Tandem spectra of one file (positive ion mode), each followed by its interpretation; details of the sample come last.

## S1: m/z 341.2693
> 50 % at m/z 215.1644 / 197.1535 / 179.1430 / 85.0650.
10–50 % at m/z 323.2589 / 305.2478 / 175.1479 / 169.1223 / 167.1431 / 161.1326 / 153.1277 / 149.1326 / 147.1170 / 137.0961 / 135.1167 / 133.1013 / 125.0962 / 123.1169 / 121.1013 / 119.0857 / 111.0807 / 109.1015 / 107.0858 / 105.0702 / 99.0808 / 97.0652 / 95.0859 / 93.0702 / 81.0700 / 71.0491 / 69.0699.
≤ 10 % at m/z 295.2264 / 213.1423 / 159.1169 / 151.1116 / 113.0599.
Likely formula C20H36O4 ([M+H]+, ion C20H37O4+). (p = 0.83). RT 6.2 min.
Annotated peaks: 323.2589: C20H35O3+ loss of H2O; 305.2478: C20H33O2+ loss of 2 H2O; 295.2264: C18H31O3+ loss of C2H6O; 215.1644: C12H23O3+; 197.1535: C12H21O2+; 179.1430: C12H19O+; 175.1479: C13H19+; 169.1223: C10H17O2+; 167.1431: C11H19O+; 161.1326: C12H17+; 159.1169: C12H15+; 153.1277: C10H17O+; 151.1116: C10H15O+; 149.1326: C11H17+; 147.1170: C11H15+; 137.0961: C9H13O+; 135.1167: C10H15+; 133.1013: C10H13+; 125.0962: C8H13O+; 123.1169: C9H15+; 121.1013: C9H13+; 119.0857: C9H11+; 113.0599: C6H9O2+; 111.0807: C7H11O+; 109.1015: C8H13+; 107.0858: C8H11+; 105.0702: C8H9+; 99.0808: C6H11O+; 97.0652: C6H9O+; 95.0859: C7H11+; 93.0702: C7H9+; 85.0650: C5H9O+; 81.0700: C6H9+; 71.0491: C4H7O+; 69.0699: C5H9+

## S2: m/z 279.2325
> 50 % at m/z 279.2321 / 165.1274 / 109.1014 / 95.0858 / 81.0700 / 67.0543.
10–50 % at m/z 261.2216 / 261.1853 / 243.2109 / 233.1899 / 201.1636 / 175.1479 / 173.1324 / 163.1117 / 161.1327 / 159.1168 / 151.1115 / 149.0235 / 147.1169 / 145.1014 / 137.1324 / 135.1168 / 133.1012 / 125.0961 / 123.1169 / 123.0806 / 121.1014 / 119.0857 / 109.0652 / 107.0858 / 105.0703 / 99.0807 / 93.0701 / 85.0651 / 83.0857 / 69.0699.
The ion is C18H31O2+. (p = 1.00). RT 6.1 min.
Annotated peaks: 279.2321: precursor; 261.2216: C18H29O+ loss of H2O; 243.2109: C18H27+ loss of 2 H2O; 233.1899: C16H25O+ loss of C2H6O; 201.1636: C15H21+ loss of C3H10O2; 175.1479: C13H19+; 165.1274: C11H17O+; 163.1117: C11H15O+; 161.1327: C12H17+; 151.1115: C10H15O+; 147.1169: C11H15+; 145.1014: C11H13+; 137.1324: C10H17+; 135.1168: C10H15+; 133.1012: C10H13+; 125.0961: C8H13O+; 123.1169: C9H15+; 123.0806: C8H11O+; 121.1014: C9H13+; 119.0857: C9H11+; 109.1014: C8H13+; 109.0652: C7H9O+; 107.0858: C8H11+; 105.0703: C8H9+; 99.0807: C6H11O+; 95.0858: C7H11+; 93.0701: C7H9+; 85.0651: C5H9O+; 83.0857: C6H11+; 81.0700: C6H9+; 69.0699: C5H9+; 67.0543: C5H7+

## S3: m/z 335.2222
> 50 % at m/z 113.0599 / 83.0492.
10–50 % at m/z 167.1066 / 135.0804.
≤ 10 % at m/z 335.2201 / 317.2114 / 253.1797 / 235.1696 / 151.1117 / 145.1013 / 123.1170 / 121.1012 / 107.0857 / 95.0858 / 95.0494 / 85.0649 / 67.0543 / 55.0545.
The ion is C20H31O4+. (p = 0.99). RT 5.9 min.
Annotated peaks: 335.2201: precursor; 317.2114: C20H29O3+ loss of H2O; 253.1797: C15H25O3+ loss of C5H6O; 167.1066: C10H15O2+; 135.0804: C9H11O+; 123.1170: C9H15+; 113.0599: C6H9O2+; 95.0494: C6H7O+; 85.0649: C5H9O+; 83.0492: C5H7O+

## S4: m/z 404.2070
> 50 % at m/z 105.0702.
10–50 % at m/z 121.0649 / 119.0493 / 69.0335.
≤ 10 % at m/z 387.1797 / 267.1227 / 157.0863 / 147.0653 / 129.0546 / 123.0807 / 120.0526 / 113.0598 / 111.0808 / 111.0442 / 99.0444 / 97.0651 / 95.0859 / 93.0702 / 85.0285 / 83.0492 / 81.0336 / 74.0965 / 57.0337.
Likely formula C22H26O6 ([M+NH4]+, ion C22H30NO6+). (p = 0.95). RT 5.9 min.
Annotated peaks: 147.0653: C6H11O4+; 129.0546: C6H9O3+; 121.0649: C8H9O+; 119.0493: C8H7O+; 113.0598: C6H9O2+; 111.0442: C6H7O2+; 105.0702: C8H9+; 99.0444: C5H7O2+; 97.0651: C6H9O+; 93.0702: C7H9+; 83.0492: C5H7O+; 69.0335: C4H5O+
Possible structures for C22H26O6 [M+NH4]+ (probability): Cc1ccc(C2OC3COC(c4ccc(C)cc4)OC3C(C(O)CO)O2)cc1 47%; Cc1ccc(C2OCC(C(O)C(O)C3COC(c4ccc(C)cc4)O3)O2)cc1 9%; Cc1ccccc1C1OC2COC(c3ccccc3C)OC2C(C(O)CO)O1 4%; Cc1ccc(C2OCC(C3OC(c4ccc(C)cc4)OC3C(O)CO)O2)cc1 3%; other 37%

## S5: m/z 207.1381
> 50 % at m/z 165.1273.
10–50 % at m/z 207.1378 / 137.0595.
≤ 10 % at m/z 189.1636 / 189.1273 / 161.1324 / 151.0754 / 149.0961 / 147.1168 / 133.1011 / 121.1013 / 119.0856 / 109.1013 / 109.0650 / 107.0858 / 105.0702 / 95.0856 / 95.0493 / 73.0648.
The ion is C13H19O2+. (p = 1.00). RT 5.9 min.
Annotated peaks: 207.1378: precursor; 189.1273: C13H17O+ loss of H2O; 165.1273: C11H17O+ loss of C2H2O; 151.0754: C9H11O2+ loss of C4H8; 149.0961: C10H13O+ loss of C3H6O; 147.1168: C11H15+ loss of C2H4O2; 137.0595: C8H9O2+ loss of C5H10; 109.0650: C7H9O+ loss of C6H10O; 107.0858: C8H11+; 95.0493: C6H7O+; 73.0648: C4H9O+

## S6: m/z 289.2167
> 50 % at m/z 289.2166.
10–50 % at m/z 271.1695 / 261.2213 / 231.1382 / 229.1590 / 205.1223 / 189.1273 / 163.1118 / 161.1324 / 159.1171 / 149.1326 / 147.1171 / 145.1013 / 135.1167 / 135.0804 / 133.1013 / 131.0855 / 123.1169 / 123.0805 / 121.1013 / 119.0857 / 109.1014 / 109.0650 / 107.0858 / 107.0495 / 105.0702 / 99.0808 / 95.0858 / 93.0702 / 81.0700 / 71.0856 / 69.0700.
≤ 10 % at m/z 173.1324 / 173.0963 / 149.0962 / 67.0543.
The ion is C19H29O2+. (p = 1.00). RT 6.2 min.
Annotated peaks: 289.2166: precursor; 261.2213: C18H29O+ loss of CO; 231.1382: C15H19O2+ loss of C4H10; 229.1590: C16H21O+ loss of C3H8O; 205.1223: C13H17O2+ loss of C6H12; 189.1273: C13H17O+; 173.1324: C13H17+; 173.0963: C12H13O+; 163.1118: C11H15O+; 161.1324: C12H17+; 159.1171: C12H15+; 149.1326: C11H17+; 149.0962: C10H13O+; 147.1171: C11H15+; 145.1013: C11H13+; 135.1167: C10H15+; 135.0804: C9H11O+; 133.1013: C10H13+; 131.0855: C10H11+; 123.1169: C9H15+; 123.0805: C8H11O+; 121.1013: C9H13+; 119.0857: C9H11+; 109.1014: C8H13+; 109.0650: C7H9O+; 107.0858: C8H11+; 107.0495: C7H7O+; 105.0702: C8H9+; 99.0808: C6H11O+; 95.0858: C7H11+; 93.0702: C7H9+; 81.0700: C6H9+; 71.0856: C5H11+; 69.0700: C5H9+; 67.0543: C5H7+

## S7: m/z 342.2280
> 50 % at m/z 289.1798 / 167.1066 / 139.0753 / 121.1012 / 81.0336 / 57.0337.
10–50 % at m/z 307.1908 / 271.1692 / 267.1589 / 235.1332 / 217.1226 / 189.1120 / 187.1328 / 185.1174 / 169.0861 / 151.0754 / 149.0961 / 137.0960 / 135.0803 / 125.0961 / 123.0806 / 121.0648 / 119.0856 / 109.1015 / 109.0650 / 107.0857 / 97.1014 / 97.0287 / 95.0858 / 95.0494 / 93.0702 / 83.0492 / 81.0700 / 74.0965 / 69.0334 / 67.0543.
The ion is C18H32NO5+. (p = 0.99). RT 6.0 min.
Annotated peaks: 307.1908: C18H27O4+ loss of H2O + NH3; 289.1798: C18H25O3+ loss of 2 H2O + NH3; 271.1692: C18H23O2+ loss of H9NO3; 267.1589: C15H23O4+ loss of C3H9NO; 189.1120: C9H17O4+; 187.1328: C10H19O3+; 185.1174: C10H17O3+; 169.0861: C9H13O3+; 167.1066: C10H15O2+; 151.0754: C9H11O2+; 149.0961: C10H13O+; 139.0753: C8H11O2+; 137.0960: C9H13O+; 135.0803: C9H11O+; 125.0961: C8H13O+; 123.0806: C8H11O+; 121.1012: C9H13+; 121.0648: C8H9O+; 119.0856: C9H11+; 109.1015: C8H13+; 109.0650: C7H9O+; 107.0857: C8H11+; 97.1014: C7H13+; 97.0287: C5H5O2+; 95.0858: C7H11+; 95.0494: C6H7O+; 93.0702: C7H9+; 83.0492: C5H7O+; 81.0700: C6H9+; 81.0336: C5H5O+; 69.0334: C4H5O+; 67.0543: C5H7+; 57.0337: C3H5O+

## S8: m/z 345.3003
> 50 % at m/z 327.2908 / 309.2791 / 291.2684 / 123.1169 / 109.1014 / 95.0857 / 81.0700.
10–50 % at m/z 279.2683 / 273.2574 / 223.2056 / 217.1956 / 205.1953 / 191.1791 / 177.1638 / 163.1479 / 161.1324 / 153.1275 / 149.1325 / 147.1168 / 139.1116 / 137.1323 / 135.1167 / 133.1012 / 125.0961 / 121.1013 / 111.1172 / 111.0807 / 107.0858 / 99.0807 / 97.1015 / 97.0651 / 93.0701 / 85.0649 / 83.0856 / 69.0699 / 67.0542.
Likely formula C20H40O4 ([M+H]+, ion C20H41O4+). (p = 0.88). RT 5.9 min.
Annotated peaks: 327.2908: C20H39O3+ loss of H2O; 309.2791: C20H37O2+ loss of 2 H2O; 291.2684: C20H35O+ loss of 3 H2O; 279.2683: C19H35O+ loss of CH6O3; 273.2574: C20H33+ loss of H8O4; 177.1638: C13H21+; 163.1479: C12H19+; 161.1324: C12H17+; 153.1275: C10H17O+; 149.1325: C11H17+; 147.1168: C11H15+; 139.1116: C9H15O+; 137.1323: C10H17+; 135.1167: C10H15+; 133.1012: C10H13+; 125.0961: C8H13O+; 123.1169: C9H15+; 121.1013: C9H13+; 111.1172: C8H15+; 111.0807: C7H11O+; 109.1014: C8H13+; 107.0858: C8H11+; 99.0807: C6H11O+; 97.1015: C7H13+; 97.0651: C6H9O+; 95.0857: C7H11+; 93.0701: C7H9+; 85.0649: C5H9O+; 83.0856: C6H11+; 81.0700: C6H9+; 69.0699: C5H9+; 67.0542: C5H7+

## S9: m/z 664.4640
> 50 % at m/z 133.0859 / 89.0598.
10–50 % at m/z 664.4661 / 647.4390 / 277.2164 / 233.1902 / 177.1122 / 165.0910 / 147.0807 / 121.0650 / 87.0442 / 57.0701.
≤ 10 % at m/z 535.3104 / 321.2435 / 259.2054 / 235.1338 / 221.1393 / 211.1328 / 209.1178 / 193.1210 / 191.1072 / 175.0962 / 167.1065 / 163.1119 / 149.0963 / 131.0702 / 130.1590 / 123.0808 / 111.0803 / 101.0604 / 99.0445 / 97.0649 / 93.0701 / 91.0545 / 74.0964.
The ion is C34H66NO11+. (p = 1.00). RT 5.9 min.
Annotated peaks: 664.4661: precursor; 647.4390: C34H63O11+ loss of NH3; 535.3104: C26H47O11+; 321.2435: C20H33O3+; 277.2164: C18H29O2+; 233.1902: C16H25O+; 221.1393: C10H21O5+; 209.1178: C12H17O3+; 177.1122: C8H17O4+; 175.0962: C8H15O4+; 165.0910: C10H13O2+; 149.0963: C10H13O+; 147.0807: C10H11O+; 133.0859: C6H13O3+; 131.0702: C6H11O3+; 123.0808: C8H11O+; 121.0650: C8H9O+; 97.0649: C6H9O+; 89.0598: C4H9O2+; 87.0442: C4H7O2+; 57.0701: C4H9+

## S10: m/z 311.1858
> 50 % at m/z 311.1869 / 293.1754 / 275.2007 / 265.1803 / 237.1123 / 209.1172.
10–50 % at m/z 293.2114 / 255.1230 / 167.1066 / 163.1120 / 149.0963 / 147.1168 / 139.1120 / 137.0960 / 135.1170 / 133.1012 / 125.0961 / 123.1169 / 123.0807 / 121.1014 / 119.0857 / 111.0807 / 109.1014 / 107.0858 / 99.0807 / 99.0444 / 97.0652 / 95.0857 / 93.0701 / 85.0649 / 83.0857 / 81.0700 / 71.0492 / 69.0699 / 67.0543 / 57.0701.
The ion is C17H27O5+. (p = 0.99). RT 6.0 min.
Annotated peaks: 311.1869: precursor; 293.1754: C17H25O4+ loss of H2O; 265.1803: C16H25O3+ loss of CH2O2; 255.1230: C13H19O5+ loss of C4H8; 237.1123: C13H17O4+ loss of C4H10O; 209.1172: C12H17O3+; 167.1066: C10H15O2+; 163.1120: C11H15O+; 149.0963: C10H13O+; 147.1168: C11H15+; 139.1120: C9H15O+; 137.0960: C9H13O+; 135.1170: C10H15+; 133.1012: C10H13+; 125.0961: C8H13O+; 123.1169: C9H15+; 123.0807: C8H11O+; 121.1014: C9H13+; 119.0857: C9H11+; 111.0807: C7H11O+; 109.1014: C8H13+; 107.0858: C8H11+; 99.0807: C6H11O+; 99.0444: C5H7O2+; 97.0652: C6H9O+; 95.0857: C7H11+; 93.0701: C7H9+; 85.0649: C5H9O+; 83.0857: C6H11+; 81.0700: C6H9+; 71.0492: C4H7O+; 69.0699: C5H9+; 67.0543: C5H7+; 57.0701: C4H9+

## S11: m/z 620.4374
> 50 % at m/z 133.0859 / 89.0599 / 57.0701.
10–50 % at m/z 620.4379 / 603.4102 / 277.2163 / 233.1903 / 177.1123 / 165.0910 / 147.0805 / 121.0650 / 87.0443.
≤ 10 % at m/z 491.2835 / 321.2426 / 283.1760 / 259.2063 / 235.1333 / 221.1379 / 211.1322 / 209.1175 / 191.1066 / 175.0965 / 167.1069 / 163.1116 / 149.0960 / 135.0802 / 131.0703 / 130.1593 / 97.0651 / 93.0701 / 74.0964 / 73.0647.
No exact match. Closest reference: Nonoxynol-9, CCCCCCCCCc1ccc(OCCOCCOCCOCCOCCOCCOCCOCCOCCO)cc1 ([M+NH4]+ 634.4525), shifted by -14.0157 (-CH2). 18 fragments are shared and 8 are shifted. So [M+NH4]+ of C32H58O10. Suggests one CH2 fewer (demethylated form or lower homolog). The scaffold is a hypothesis. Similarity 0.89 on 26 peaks. RT 6.2 min.
Annotated peaks: 620.4379: precursor; 603.4102: C32H59O10+ loss of NH3; 491.2835: C24H43O10+; 321.2426: C20H33O3+; 277.2163: C18H29O2+; 259.2063: C18H27O+; 233.1903: C16H25O+; 221.1379: C10H21O5+; 211.1322: C12H19O3+; 209.1175: C12H17O3+; 191.1066: C12H15O2+; 177.1123: C8H17O4+; 175.0965: C8H15O4+; 165.0910: C10H13O2+; 163.1116: C11H15O+; 149.0960: C10H13O+; 147.0805: C10H11O+; 135.0802: C9H11O+; 133.0859: C6H13O3+; 131.0703: C6H11O3+; 121.0650: C8H9O+; 93.0701: C7H9+; 89.0599: C4H9O2+; 87.0443: C4H7O2+; 57.0701: C4H9+

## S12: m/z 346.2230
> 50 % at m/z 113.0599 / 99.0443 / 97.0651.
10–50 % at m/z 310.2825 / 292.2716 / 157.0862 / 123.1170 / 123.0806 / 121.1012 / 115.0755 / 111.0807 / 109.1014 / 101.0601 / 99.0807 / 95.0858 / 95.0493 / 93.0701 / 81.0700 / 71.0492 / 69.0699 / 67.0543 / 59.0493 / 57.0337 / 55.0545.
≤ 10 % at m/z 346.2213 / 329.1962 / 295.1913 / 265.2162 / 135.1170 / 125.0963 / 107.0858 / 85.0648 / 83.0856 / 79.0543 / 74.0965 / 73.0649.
The ion is C17H32NO6+. (p = 0.95). RT 6.1 min.
Annotated peaks: 346.2213: precursor; 329.1962: C17H29O6+ loss of NH3; 157.0862: C8H13O3+; 135.1170: C10H15+; 125.0963: C8H13O+; 123.1170: C9H15+; 123.0806: C8H11O+; 121.1012: C9H13+; 115.0755: C6H11O2+; 113.0599: C6H9O2+; 111.0807: C7H11O+; 109.1014: C8H13+; 107.0858: C8H11+; 101.0601: C5H9O2+; 99.0807: C6H11O+; 99.0443: C5H7O2+; 97.0651: C6H9O+; 95.0858: C7H11+; 95.0493: C6H7O+; 93.0701: C7H9+; 85.0648: C5H9O+; 83.0856: C6H11+; 81.0700: C6H9+; 79.0543: C6H7+; 73.0649: C4H9O+; 71.0492: C4H7O+; 69.0699: C5H9+; 67.0543: C5H7+; 59.0493: C3H7O+; 57.0337: C3H5O+; 55.0545: C4H7+

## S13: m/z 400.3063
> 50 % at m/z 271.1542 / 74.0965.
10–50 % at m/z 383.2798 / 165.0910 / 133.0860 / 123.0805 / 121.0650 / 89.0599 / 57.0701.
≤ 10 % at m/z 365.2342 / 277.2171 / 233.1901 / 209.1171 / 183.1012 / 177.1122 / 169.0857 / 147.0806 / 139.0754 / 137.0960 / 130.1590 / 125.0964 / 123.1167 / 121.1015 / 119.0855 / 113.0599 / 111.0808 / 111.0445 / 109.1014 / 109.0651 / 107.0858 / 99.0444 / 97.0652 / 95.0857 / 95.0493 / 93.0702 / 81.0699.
The ion is C22H42NO5+. Class: Benzene and substituted derivatives. (p = 1.00). RT 6.2 min.
Annotated peaks: 383.2798: C22H39O5+ loss of NH3; 271.1542: C14H23O5+; 209.1171: C12H17O3+; 165.0910: C10H13O2+; 147.0806: C10H11O+; 137.0960: C9H13O+; 125.0964: C8H13O+; 123.0805: C8H11O+; 121.1015: C9H13+; 121.0650: C8H9O+; 113.0599: C6H9O2+; 111.0808: C7H11O+; 109.1014: C8H13+; 109.0651: C7H9O+; 99.0444: C5H7O2+; 97.0652: C6H9O+; 95.0857: C7H11+; 93.0702: C7H9+; 57.0701: C4H9+

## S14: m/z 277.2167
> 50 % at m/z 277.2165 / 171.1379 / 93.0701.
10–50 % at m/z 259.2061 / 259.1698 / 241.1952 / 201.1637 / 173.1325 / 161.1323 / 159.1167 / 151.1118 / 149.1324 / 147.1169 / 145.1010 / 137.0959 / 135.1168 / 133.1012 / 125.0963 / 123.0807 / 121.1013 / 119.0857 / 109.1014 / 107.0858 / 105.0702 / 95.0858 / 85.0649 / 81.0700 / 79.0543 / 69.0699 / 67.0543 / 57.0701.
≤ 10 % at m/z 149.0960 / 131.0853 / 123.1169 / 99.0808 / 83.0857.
The ion is C18H29O2+. May be an in-source fragment. (p = 1.00). RT 5.8 min.
Annotated peaks: 277.2165: precursor; 259.2061: C18H27O+ loss of H2O; 241.1952: C18H25+ loss of 2 H2O; 201.1637: C15H21+ loss of C3H8O2; 173.1325: C13H17+; 171.1379: C10H19O2+; 161.1323: C12H17+; 159.1167: C12H15+; 151.1118: C10H15O+; 149.1324: C11H17+; 149.0960: C10H13O+; 147.1169: C11H15+; 145.1010: C11H13+; 137.0959: C9H13O+; 135.1168: C10H15+; 133.1012: C10H13+; 131.0853: C10H11+; 125.0963: C8H13O+; 123.1169: C9H15+; 123.0807: C8H11O+; 121.1013: C9H13+; 119.0857: C9H11+; 109.1014: C8H13+; 107.0858: C8H11+; 105.0702: C8H9+; 99.0808: C6H11O+; 95.0858: C7H11+; 93.0701: C7H9+; 85.0649: C5H9O+; 83.0857: C6H11+; 81.0700: C6H9+; 79.0543: C6H7+; 69.0699: C5H9+; 67.0543: C5H7+; 57.0701: C4H9+

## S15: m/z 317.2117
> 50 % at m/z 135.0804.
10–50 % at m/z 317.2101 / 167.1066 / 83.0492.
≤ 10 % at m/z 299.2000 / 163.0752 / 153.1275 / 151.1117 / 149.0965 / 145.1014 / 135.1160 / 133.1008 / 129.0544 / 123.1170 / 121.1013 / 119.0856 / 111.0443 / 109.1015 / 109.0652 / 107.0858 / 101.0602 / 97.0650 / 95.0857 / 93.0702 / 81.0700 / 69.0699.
The ion is C20H29O3+. (p = 1.00). RT 5.9 min.
Annotated peaks: 317.2101: precursor; 299.2000: C20H27O2+ loss of H2O; 167.1066: C10H15O2+; 149.0965: C10H13O+; 135.0804: C9H11O+; 121.1013: C9H13+; 109.1015: C8H13+; 95.0857: C7H11+; 93.0702: C7H9+; 83.0492: C5H7O+; 81.0700: C6H9+

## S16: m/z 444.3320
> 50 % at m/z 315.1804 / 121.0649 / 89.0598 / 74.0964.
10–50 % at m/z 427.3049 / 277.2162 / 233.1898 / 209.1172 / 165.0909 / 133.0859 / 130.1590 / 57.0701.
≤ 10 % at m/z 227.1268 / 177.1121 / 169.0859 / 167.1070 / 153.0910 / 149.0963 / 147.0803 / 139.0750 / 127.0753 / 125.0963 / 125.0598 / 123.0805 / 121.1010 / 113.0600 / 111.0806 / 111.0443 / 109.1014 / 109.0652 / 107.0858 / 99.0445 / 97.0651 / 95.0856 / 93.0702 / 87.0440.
The ion is C24H46NO6+. (p = 0.98). RT 5.8 min.
Annotated peaks: 427.3049: C24H43O6+ loss of NH3; 315.1804: C16H27O6+; 233.1898: C16H25O+; 209.1172: C12H17O3+; 169.0859: C9H13O3+; 165.0909: C10H13O2+; 147.0803: C10H11O+; 139.0750: C8H11O2+; 127.0753: C7H11O2+; 125.0963: C8H13O+; 125.0598: C7H9O2+; 123.0805: C8H11O+; 121.1010: C9H13+; 121.0649: C8H9O+; 113.0600: C6H9O2+; 111.0806: C7H11O+; 111.0443: C6H7O2+; 109.1014: C8H13+; 109.0652: C7H9O+; 99.0445: C5H7O2+; 97.0651: C6H9O+; 95.0856: C7H11+; 93.0702: C7H9+; 87.0440: C4H7O2+; 57.0701: C4H9+

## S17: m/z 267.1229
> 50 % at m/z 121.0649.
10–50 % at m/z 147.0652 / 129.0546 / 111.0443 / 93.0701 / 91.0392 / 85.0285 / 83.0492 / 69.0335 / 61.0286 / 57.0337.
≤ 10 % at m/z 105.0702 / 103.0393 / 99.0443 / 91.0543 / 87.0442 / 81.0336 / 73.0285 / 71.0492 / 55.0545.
The ion is C14H19O5+. (p = 1.00). RT 6.2 min.
Annotated peaks: 147.0652: C6H11O4+; 129.0546: C6H9O3+; 121.0649: C8H9O+; 111.0443: C6H7O2+; 105.0702: C8H9+; 99.0443: C5H7O2+; 93.0701: C7H9+; 91.0392: C3H7O3+; 85.0285: C4H5O2+; 83.0492: C5H7O+; 81.0336: C5H5O+; 69.0335: C4H5O+; 61.0286: C2H5O2+; 57.0337: C3H5O+
Possible structures for C14H20O6 [M+H-H2O]+ (probability): Cc1ccc(C2OC(CO)C(O)C(C(O)CO)O2)cc1 6%; Cc1ccc(C2OCC(O)C(C(O)C(O)CO)O2)cc1 6%; other 88%

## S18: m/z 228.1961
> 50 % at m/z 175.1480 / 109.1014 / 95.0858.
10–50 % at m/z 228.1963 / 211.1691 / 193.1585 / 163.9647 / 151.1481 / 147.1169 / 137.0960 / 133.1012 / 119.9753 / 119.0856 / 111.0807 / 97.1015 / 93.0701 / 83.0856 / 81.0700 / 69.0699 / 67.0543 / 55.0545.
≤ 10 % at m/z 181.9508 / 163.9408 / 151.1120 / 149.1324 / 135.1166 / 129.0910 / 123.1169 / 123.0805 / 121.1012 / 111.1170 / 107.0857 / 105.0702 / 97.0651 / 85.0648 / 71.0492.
The ion is C13H26NO2+. Class: Fatty Acyls. (p = 1.00). RT 5.8 min.
Annotated peaks: 228.1963: precursor; 211.1691: C13H23O2+ loss of NH3; 193.1585: C13H21O+ loss of H2O + NH3; 175.1480: C13H19+ loss of 2 H2O + NH3; 151.1481: C11H19+ loss of C2H7NO2; 151.1120: C10H15O+ loss of C3H11NO; 149.1324: C11H17+ loss of C2H9NO2; 147.1169: C11H15+ loss of C2H11NO2; 135.1166: C10H15+ loss of C3H11NO2; 133.1012: C10H13+ loss of C3H13NO2; 129.0910: C7H13O2+ loss of C6H13N; 123.1169: C9H15+; 123.0805: C8H11O+; 121.1012: C9H13+; 119.0856: C9H11+; 111.1170: C8H15+; 111.0807: C7H11O+; 109.1014: C8H13+; 107.0857: C8H11+; 105.0702: C8H9+; 97.1015: C7H13+; 97.0651: C6H9O+; 95.0858: C7H11+; 93.0701: C7H9+; 85.0648: C5H9O+; 83.0856: C6H11+; 81.0700: C6H9+; 71.0492: C4H7O+; 69.0699: C5H9+; 67.0543: C5H7+; 55.0545: C4H7+

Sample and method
Species named by the depositors: Cyanobacteria
Mass spectrometer: Q Exactive
Study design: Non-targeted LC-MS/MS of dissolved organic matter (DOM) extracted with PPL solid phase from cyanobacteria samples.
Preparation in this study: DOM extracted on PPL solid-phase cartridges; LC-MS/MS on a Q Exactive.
Material: dissolved organic matter PPL extract
Extract: PPL solid phase extraction
Study: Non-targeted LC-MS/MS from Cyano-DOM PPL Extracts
